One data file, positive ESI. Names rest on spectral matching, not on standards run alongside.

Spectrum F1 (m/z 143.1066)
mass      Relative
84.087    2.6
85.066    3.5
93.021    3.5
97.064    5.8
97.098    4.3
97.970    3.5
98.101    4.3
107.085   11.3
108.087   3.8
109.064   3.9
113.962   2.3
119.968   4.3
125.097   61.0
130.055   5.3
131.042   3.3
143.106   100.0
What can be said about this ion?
Ion C8H15O2+, likely [M+H]+ of C8H14O2; structure open. tR 55 s.
Chance of each structure for C8H14O2 [M+H]+: CCCC1CCCC(=O)O1, p=0.28; 2-hydroxy-2,5,5-trimethylcyclopentan-1-one, CC1(C)CCC(C)(O)C1=O, p=0.07; 6,7-dimethyloxepan-2-one, CC1CCCC(=O)OC1C, p=0.07; something else, p=0.58

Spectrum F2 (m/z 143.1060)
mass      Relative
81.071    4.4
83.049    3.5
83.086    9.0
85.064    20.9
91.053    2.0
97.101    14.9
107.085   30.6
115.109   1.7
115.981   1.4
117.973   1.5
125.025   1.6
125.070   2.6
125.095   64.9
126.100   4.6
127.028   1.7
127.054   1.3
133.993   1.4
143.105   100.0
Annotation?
Fragments: 125.095 C8H13O+, 107.085 C8H11+, 97.101 C7H13+, 85.064 C5H9O+, 83.086 C6H11+, 83.049 C5H7O+. The ion is C8H15O2+. tR 56 s.

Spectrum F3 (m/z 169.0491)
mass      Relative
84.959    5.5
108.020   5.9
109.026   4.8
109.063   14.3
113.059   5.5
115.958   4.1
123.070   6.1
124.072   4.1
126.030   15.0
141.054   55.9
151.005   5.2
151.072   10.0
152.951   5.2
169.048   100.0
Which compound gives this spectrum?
Ion C8H9O4+, likely [M+H]+ of C8H8O4; structure open. tR 97 s.
Chance of each structure for C8H8O4 [M+H]+: 2,6-Dimethoxyquinone, COC1=CC(=O)C=C(OC)C1=O, p=0.39; Citreopyrone C, COc1cc(=O)oc(C=O)c1C, p=0.08; something else, p=0.53

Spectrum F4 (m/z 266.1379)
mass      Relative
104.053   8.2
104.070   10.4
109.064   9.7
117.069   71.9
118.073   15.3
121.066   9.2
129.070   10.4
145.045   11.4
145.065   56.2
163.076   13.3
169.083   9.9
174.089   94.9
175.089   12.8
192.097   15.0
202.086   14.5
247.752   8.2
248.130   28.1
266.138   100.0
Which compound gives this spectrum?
The ion is C14H20NO4+. tR 121 s.

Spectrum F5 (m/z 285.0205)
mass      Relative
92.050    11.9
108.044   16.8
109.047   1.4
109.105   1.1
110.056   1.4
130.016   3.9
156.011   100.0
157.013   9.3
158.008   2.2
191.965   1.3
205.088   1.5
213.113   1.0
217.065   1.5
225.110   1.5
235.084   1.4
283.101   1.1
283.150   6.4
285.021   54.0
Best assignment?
Peaks explained: 156.011 C6H6NO2S+, 130.016 C4H5ClN3+, 108.044 C6H6NO+, 92.050 C6H6N+. [M+H]+ of Sulfachloropyridazine (C10H9ClN4O2S); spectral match. Nc1ccc(S(=O)(=O)Nc2ccc(Cl)nn2)cc1 The spectrum does not separate it from Sulfaclozine (Nc1ccc(S(=O)(=O)Nc2cncc(Cl)n2)cc1). tR 153 s.

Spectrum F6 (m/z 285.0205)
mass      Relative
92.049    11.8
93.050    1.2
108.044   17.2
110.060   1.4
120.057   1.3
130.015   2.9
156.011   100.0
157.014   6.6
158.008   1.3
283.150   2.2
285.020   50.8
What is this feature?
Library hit: Sulfachloropyridazine; C10H9ClN4O2S; [M+H]+; Nc1ccc(S(=O)(=O)Nc2ccc(Cl)nn2)cc1. The spectrum does not separate it from Sulfaclozine (Nc1ccc(S(=O)(=O)Nc2cncc(Cl)n2)cc1). tR 154 s.

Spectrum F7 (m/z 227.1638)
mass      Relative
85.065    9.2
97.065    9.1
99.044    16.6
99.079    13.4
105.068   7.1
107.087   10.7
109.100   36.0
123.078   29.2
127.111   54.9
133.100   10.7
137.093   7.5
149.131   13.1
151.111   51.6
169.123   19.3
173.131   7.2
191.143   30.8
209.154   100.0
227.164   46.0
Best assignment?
The ion is C13H23O3+. tR 166 s.

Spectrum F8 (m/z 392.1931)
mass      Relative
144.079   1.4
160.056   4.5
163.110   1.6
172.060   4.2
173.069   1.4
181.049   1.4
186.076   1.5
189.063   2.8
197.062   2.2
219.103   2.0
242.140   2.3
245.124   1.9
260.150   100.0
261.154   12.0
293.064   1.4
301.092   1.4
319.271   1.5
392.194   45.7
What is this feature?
Ion C18H26N5O5+, likely [M+H]+ of C18H25N5O5; structure open. tR 166 s.
Chance of each structure for C18H25N5O5 [M+H]+: CCCCCC(O)c1cnc2c3ncn(C4OC(CO)C(O)C4O)c3ncn12 (in silico), p=0.19; CCCCCC(O)C#Cc1nc(N)c2ncn(C3OC(CO)C(O)C3O)c2n1, p=0.12; something else, p=0.69

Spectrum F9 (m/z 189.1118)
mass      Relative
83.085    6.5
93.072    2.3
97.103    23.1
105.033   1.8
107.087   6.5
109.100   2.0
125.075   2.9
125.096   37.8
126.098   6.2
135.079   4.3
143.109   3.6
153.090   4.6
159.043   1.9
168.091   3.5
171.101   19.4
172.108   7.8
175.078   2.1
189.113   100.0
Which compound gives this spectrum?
Main product ions: 171.101 C9H15O3+, 153.090 C9H13O2+, 125.096 C8H13O+, 83.085 C6H11+. Neutral formula C9H16O4 ([M+H]+); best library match Azelaic acid, SMILES O=C(O)CCCCCCCC(=O)O. tR 178 s.

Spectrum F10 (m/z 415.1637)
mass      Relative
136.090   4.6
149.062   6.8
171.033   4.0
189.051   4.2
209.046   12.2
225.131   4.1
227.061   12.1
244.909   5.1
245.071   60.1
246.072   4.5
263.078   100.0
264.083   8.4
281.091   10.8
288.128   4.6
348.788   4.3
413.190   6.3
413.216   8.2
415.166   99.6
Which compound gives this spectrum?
Unknown. tR 178 s.

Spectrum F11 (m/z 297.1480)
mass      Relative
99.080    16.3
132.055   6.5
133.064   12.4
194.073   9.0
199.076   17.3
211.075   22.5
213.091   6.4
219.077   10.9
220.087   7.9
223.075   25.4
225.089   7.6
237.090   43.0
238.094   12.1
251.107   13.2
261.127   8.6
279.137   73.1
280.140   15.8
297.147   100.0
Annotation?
The ion is C19H21O3+. tR 189 s.

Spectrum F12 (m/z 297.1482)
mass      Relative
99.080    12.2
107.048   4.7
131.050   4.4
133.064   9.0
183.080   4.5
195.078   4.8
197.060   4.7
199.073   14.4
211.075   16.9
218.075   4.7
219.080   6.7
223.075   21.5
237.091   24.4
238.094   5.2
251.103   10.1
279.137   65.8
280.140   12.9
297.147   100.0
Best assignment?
Fragment formulas: 279.137 C19H19O2+, 237.091 C16H13O2+. The ion is C19H21O3+. tR 190 s.

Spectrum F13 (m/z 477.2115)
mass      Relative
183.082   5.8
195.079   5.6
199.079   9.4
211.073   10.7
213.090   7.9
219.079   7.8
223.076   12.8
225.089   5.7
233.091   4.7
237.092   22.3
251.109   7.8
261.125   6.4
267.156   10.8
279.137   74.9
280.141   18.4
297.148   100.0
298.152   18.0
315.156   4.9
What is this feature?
Ion C25H33O9+, likely [M+H]+ of C25H32O9; structure open. tR 191 s.

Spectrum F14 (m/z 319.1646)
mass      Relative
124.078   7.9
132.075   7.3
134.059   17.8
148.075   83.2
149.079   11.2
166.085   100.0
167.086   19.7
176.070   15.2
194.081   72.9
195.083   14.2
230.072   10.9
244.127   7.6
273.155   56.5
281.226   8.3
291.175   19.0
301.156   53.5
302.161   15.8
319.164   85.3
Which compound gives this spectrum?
Ion C17H23N2O4+, likely [M+H]+ of C17H22N2O4; structure open. tR 192 s.

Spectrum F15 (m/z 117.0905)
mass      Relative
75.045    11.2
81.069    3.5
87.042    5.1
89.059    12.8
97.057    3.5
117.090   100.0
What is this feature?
Ion C6H13O2+, likely [M+H]+ of C6H12O2; structure open. tR 198 s.
Chance of each structure for C6H12O2 [M+H]+: hexanoate, CCCCCC(=O)O, p=0.37; 4-Methylvaleric acid, CC(C)CCC(=O)O, p=0.07; 2-Methylvaleric Acid, CCCC(C)C(=O)O, p=0.04; 2,2-dimethylbutyric acid, CCC(C)(C)C(=O)O, p=0.03; 2-ethylbutyric acid, CCC(CC)C(=O)O, p=0.03; something else, p=0.46

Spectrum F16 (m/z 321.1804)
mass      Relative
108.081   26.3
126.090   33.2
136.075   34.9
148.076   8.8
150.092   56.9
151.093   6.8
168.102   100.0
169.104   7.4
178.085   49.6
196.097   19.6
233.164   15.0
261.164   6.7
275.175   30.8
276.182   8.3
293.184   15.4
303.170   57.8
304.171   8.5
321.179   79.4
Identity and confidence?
Ion C17H25N2O4+, likely [M+H]+ of C17H24N2O4; structure open. tR 199 s.

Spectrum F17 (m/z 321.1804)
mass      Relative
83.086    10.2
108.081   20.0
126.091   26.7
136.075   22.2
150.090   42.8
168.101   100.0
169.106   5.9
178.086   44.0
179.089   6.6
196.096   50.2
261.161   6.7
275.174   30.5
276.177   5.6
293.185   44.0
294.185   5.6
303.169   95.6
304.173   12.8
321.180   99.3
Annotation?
Ion C17H25N2O4+, likely [M+H]+ of C17H24N2O4; structure open. tR 200 s.

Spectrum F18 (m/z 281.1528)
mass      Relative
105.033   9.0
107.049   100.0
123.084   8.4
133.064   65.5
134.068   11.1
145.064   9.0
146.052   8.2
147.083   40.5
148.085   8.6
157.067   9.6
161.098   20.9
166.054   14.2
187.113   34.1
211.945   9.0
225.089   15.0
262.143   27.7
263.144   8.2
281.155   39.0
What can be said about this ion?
The ion is C19H21O2+. tR 200 s.

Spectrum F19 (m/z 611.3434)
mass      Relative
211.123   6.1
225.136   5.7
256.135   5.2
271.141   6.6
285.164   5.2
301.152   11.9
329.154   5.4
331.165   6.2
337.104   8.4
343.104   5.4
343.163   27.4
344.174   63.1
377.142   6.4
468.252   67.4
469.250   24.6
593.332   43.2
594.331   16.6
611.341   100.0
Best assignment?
Ion C33H47N4O7+, likely [M+H]+ of C33H46N4O7; structure open. tR 200 s.

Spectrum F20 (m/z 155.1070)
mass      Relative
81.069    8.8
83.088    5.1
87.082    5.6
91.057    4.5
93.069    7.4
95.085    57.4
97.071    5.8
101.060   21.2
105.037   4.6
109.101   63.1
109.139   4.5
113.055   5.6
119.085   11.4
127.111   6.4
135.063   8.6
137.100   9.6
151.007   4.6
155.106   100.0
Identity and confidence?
Ion C9H15O2+, likely [M+H]+ of C9H14O2; structure open. tR 205 s.

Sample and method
Source: Homo sapiens
Mass spectrometer: maXis
Material: feces
Data set: Danone fermentation study
Tags: fecal, fermentation, fermented foods
Repository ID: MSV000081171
